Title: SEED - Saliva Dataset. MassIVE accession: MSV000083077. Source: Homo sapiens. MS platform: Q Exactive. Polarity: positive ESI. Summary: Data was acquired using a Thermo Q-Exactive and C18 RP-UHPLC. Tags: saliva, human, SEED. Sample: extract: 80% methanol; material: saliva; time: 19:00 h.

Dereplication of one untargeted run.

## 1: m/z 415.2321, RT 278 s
strong (>30%): 97.1012 [C7H13+] 125.0960 [C8H13O+] 189.1120 [C9H17O4+] 227.1279 [C12H19O4+]
medium (5-30%): 55.0547 [C4H7+] 67.0545 [C5H7+] 83.0857 [C6H11+] 107.0856 [C8H11+] 171.1022 [C9H15O3+] 415.2321 [C21H35O8+ precursor]
Interpretation: Ion formula C21H35O8+; adduct and structure open. Confidence 0.94.

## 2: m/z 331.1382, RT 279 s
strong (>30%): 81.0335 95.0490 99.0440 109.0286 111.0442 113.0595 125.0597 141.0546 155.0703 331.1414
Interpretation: No annotation.

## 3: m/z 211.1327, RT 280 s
strong (>30%): 81.0336 [C5H5O+] 83.0492 [C5H7O+] 83.0856 [C6H11+] 95.0491 [C6H7O+] 193.1223 [C12H17O2+ loss of H2O]
medium (5-30%): 81.0701 [C6H9+] 91.0542 [C7H7+] 105.0697 [C8H9+] 157.1015 [C12H13+ loss of 3 H2O] 175.1117 [C12H15O+ loss of 2 H2O]
Interpretation: Ion formula C12H19O3+; adduct and structure open. Confidence 1.00.

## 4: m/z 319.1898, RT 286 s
strong (>30%): 67.0546 [C5H7+] 69.0702 [C5H9+] 91.0543 [C7H7+] 93.0699 [C7H9+] 95.0855 [C7H11+] 105.0699 [C8H9+] 129.0698 [C10H9+] 143.0856 [C11H11+] 157.1012 [C12H13+] 199.1481 [C15H19+]
Interpretation: Ion formula C19H27O4+; adduct and structure open. Confidence 1.00.

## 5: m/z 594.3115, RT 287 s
strong (>30%): 199.1479 [C15H19+] 259.1689 [C17H23O2+]
medium (5-30%): 69.0701 [C5H9+] 93.0698 [C7H9+] 95.0855 [C7H11+] 105.0698 [C8H9+] 111.0803 [C7H11O+] 131.0854 [C10H11+] 143.0854 [C11H11+] 157.1012 [C12H13+]
Interpretation: Likely formula C27H44O13 ([M+NH4]+, ion C27H48NO13+). Confidence 0.92.

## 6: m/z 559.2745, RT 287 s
strong (>30%): 199.1480 [C15H19+]
medium (5-30%): 69.0702 [C5H9+] 93.0698 [C7H9+] 95.0855 [C7H11+] 105.0699 [C8H9+] 129.0698 [C10H9+] 131.0855 [C10H11+] 143.0855 [C11H11+] 157.1012 [C12H13+] 259.1690 [C17H23O2+]
Interpretation: Best ion formula, uncertain: C27H43O12+. Confidence 0.70.

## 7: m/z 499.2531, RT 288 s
strong (>30%): 79.0544 [C6H7+] 93.0699 [C7H9+] 105.0698 [C8H9+] 131.0856 [C10H11+] 143.0856 [C11H11+] 157.1013 [C12H13+] 199.1481 [C15H19+]
medium (5-30%): 119.0856 [C9H11+] 129.0700 [C10H9+] 145.1014 [C11H13+]
Interpretation: Ion formula C25H39O10+; adduct and structure open. Confidence 0.91.

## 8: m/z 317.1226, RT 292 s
strong (>30%): 69.0338 [C4H5O+] 81.0337 [C5H5O+] 85.0285 [C4H5O2+] 97.0284 [C5H5O2+] 99.0441 [C5H7O2+] 109.0285 [C6H5O2+] 111.0441 [C6H7O2+] 113.0596 [C6H9O2+] 141.0545 [C7H9O3+] 317.1236 [C14H21O8+ precursor]
Interpretation: Best ion formula, uncertain: C14H21O8+. Confidence 0.81.
